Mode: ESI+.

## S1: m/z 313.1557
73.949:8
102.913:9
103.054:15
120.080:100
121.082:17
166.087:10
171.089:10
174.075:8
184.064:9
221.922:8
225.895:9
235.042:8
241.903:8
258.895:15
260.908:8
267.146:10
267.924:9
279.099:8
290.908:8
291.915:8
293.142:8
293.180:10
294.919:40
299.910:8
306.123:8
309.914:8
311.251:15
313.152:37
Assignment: C18H21N2O3+; most likely C18H20N2O3 as [M+H]+. No structure assigned. Class: Carboxylic acids and derivatives. tR 3.6 min.
Peak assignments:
103.054 = C8H7+
120.080 = C8H10N+ (C10H11NO3 lost)
166.087 = C9H12NO2+ (C9H9NO lost)
313.152 = precursor
Ranked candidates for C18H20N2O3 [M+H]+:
Phe-Phe, NC(Cc1ccccc1)C(=O)NC(Cc1ccccc1)C(=O)O, p=35%
Cc1ccc(NC(=O)NC(Cc2ccccc2)C(=O)O)cc1C, p=6%
something else, p=59%

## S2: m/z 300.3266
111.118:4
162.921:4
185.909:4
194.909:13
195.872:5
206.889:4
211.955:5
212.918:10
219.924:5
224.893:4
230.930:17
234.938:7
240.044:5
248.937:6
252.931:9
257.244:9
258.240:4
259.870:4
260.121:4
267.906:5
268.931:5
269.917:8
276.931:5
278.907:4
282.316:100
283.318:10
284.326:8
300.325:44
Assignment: The ion is C19H42NO+. tR 7.4 min.
Peak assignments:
111.118 = C8H15+ (C11H27NO lost)
282.316 = C19H40N+ (H2O lost)
300.325 = precursor

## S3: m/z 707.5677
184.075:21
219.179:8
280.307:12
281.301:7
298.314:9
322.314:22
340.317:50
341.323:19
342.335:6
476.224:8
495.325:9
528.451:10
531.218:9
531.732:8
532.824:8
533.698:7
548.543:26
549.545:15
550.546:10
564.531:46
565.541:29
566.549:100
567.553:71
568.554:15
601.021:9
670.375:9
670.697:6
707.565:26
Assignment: The ion is C38H80N2O7P+. tR 8.8 min.
Peak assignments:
298.314 = C19H40NO+
322.314 = C21H40NO+
342.335 = C21H44NO2+
495.325 = C23H48N2O7P+
548.543 = C36H70NO2+ (C2H10NO5P lost)
566.549 = C36H72NO3+ (C2H8NO4P lost)
707.565 = precursor

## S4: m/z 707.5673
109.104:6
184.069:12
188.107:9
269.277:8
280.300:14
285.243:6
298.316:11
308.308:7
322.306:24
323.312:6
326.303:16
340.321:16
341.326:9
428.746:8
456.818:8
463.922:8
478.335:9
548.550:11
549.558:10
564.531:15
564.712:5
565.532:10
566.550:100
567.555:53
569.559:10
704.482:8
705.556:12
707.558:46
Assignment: The ion is C38H80N2O7P+. tR 9.4 min.
Peak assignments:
188.107 = C12H14NO+
280.300 = C19H38N+
326.303 = C20H40NO2+
340.321 = C21H42NO2+
478.335 = C24H49NO6P+
565.532 = C35H69N2O3+ (C3H11O4P lost)
566.550 = C36H72NO3+ (C2H8NO4P lost)

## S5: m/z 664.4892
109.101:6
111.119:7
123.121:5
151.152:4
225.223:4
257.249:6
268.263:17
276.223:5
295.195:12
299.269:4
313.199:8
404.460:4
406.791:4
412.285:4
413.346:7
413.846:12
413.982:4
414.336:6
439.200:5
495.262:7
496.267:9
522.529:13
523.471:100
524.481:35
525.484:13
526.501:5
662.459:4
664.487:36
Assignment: Level 3: PE 30:0 | C35H70NO8P | [M+H]+. Sum composition; the individual chains are not resolved. tR 9.9 min.
Peak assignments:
109.101 = C8H13+
111.119 = C8H15+
225.223 = C15H29O+
257.249 = C16H33O2+
268.263 = C17H34NO+
412.285 = C19H43NO6P+
522.529 = C34H68NO2+ (CH3O6P lost)
523.471 = C33H63O4+ (C2H8NO4P lost)
664.487 = precursor

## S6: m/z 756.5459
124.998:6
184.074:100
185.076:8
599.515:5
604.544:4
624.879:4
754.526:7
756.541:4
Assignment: C42H79NO8P+; most likely C42H78NO8P as [M+H]+. No structure assigned. tR 10.6 min.
Peak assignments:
124.998 = C2H6O4P+
184.074 = C5H15NO4P+
599.515 = C36H72O4P+ (C6H7NO4 lost)
604.544 = C35H75NO4P+ (C7H4O4 lost)

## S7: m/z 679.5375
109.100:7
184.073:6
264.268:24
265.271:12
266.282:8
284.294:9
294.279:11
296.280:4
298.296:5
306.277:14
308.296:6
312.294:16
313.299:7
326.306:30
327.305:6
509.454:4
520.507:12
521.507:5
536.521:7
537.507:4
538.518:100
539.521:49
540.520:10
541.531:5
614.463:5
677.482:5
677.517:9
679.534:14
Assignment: The ion is C36H76N2O7P+. tR 10.7 min.
Peak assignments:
109.100 = C8H13+
184.073 = C5H15NO4P+
264.268 = C18H34N+
284.294 = C18H38NO+
294.279 = C19H36NO+
306.277 = C20H36NO+
308.296 = C20H38NO+
326.306 = C20H40NO2+
509.454 = C32H61O4+ (C4H15N2O3P lost)
521.507 = C33H65N2O2+ (C3H11O5P lost)
538.518 = C34H68NO3+ (C2H8NO4P lost)
541.531 = C33H69N2O3+ (C3H7O4P lost)
679.534 = precursor

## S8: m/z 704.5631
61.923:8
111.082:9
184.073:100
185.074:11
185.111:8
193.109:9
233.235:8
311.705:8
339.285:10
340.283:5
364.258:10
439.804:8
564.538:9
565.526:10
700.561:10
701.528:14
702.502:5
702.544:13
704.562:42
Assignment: Level 3: PC O-31:1 | C39H78NO7P | [M+H]+. Only the total of carbons and double bonds is known. tR 11.3 min.
Peak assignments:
111.082 = C7H11O+
184.073 = C5H15NO4P+
340.283 = C20H38NO3+
364.258 = C18H39NO4P+
564.538 = C36H70NO3+ (C3H9O4P lost)
565.526 = C36H69O4+ (C3H10NO3P lost)
704.562 = precursor

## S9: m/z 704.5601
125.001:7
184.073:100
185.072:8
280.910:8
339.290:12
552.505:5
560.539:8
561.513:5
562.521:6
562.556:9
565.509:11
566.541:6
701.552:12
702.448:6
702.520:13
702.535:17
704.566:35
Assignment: Level 3: PC O-31:1 | C39H78NO7P | [M+H]+. Sum composition; the individual chains are not resolved. tR 11.4 min.
Peak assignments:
125.001 = C2H6O4P+
184.073 = C5H15NO4P+
339.290 = C21H39O3+
562.521 = C36H68NO3+ (C3H11O4P lost)
562.556 = C37H72NO2+ (C2H7O5P lost)
704.566 = precursor

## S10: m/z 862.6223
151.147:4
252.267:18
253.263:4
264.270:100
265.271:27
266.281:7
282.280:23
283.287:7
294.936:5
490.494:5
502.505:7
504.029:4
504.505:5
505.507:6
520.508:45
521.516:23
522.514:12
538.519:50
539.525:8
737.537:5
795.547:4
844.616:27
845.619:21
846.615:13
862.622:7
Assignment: C46H87NO13, [M+H]+: Hex2Cer 18:1;O2/16:0 or an isomer (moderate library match). Double-bond positions are not determined. tR 11.5 min.
Peak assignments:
252.267 = C17H34N+
264.270 = C18H34N+
282.280 = C18H36NO+
502.505 = C34H64NO+
520.508 = C34H66NO2+
538.519 = C34H68NO3+
844.616 = C46H86NO12+ (H2O lost)
862.622 = precursor

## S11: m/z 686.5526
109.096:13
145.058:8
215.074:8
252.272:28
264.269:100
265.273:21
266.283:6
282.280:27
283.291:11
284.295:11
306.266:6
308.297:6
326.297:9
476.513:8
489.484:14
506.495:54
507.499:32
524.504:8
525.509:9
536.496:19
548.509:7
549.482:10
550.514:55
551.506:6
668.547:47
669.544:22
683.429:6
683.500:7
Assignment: Level 3: HexCer 18:1;O2/15:0 | C39H75NO8 | [M+H]+. Double-bond positions are not determined. tR 11.5 min.
Peak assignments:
252.272 = C17H34N+
264.269 = C18H34N+
266.283 = C18H36N+
282.280 = C18H36NO+
284.295 = C18H38NO+
306.266 = C16H36NO4+
308.297 = C20H38NO+
506.495 = C33H64NO2+ (C6H12O6 lost)
507.499 = C37H63+ (C2H13NO8 lost)
524.504 = C33H66NO3+ (C6H10O5 lost)
525.509 = C37H65O+ (C2H11NO7 lost)
548.509 = C35H66NO3+ (C4H10O5 lost)
551.506 = C35H67O4+ (C4H9NO4 lost)
668.547 = C39H74NO7+ (H2O lost)

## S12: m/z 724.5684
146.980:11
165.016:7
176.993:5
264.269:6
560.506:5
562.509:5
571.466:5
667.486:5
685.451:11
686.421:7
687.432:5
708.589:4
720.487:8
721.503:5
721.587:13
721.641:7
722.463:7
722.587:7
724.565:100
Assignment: [M+H]+ of HexCer 18:1;O2/18:2, C42H77NO8 (rule-based lipid annotation). tR 12.2 min.
Peak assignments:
264.269 = C18H34N+
560.506 = C36H66NO3+ (C6H12O5 lost)
562.509 = C32H68NO6+ (C10H10O2 lost)
724.565 = precursor

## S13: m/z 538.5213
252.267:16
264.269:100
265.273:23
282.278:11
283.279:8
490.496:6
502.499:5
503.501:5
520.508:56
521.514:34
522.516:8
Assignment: Fragments are those of a ceramide. Mass fits Cer 18:1;O2/16:0, C34H67NO3, as [M+H]+. Double-bond positions are not determined. tR 12.2 min.
Peak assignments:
252.267 = C17H34N+
264.269 = C18H34N+
282.278 = C18H36NO+
490.496 = C33H64NO+ (CH4O2 lost)
502.499 = C34H64NO+ (2 H2O lost)
520.508 = C34H66NO2+ (H2O lost)

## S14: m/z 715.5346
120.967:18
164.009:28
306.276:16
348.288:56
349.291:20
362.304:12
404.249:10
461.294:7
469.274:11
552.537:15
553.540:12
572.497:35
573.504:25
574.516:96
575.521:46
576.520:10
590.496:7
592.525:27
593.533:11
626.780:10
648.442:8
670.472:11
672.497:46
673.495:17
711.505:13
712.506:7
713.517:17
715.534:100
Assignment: The ion is C37H77N2NaO7P+. tR 12.5 min.
Peak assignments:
164.009 = C2H8NNaO4P+
306.276 = C18H37NNaO+
552.537 = C35H70NO3+ (C2H7NNaO4P lost)
574.516 = C35H69NNaO3+ (C2H8NO4P lost)
670.472 = C35H70NNaO7P+ (C2H7N lost)
672.497 = C35H72NNaO7P+ (C2H5N lost)
673.495 = C34H71N2NaO7P+ (C3H6 lost)
715.534 = precursor

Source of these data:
Instrument: maXis
Sample: clinical group: chronic periodontitis; time: day 14 (visit 2); method: C18 reversed-phase UPLC, maXis Q-TOF, positive ESI
Project: Periodontitis
Repository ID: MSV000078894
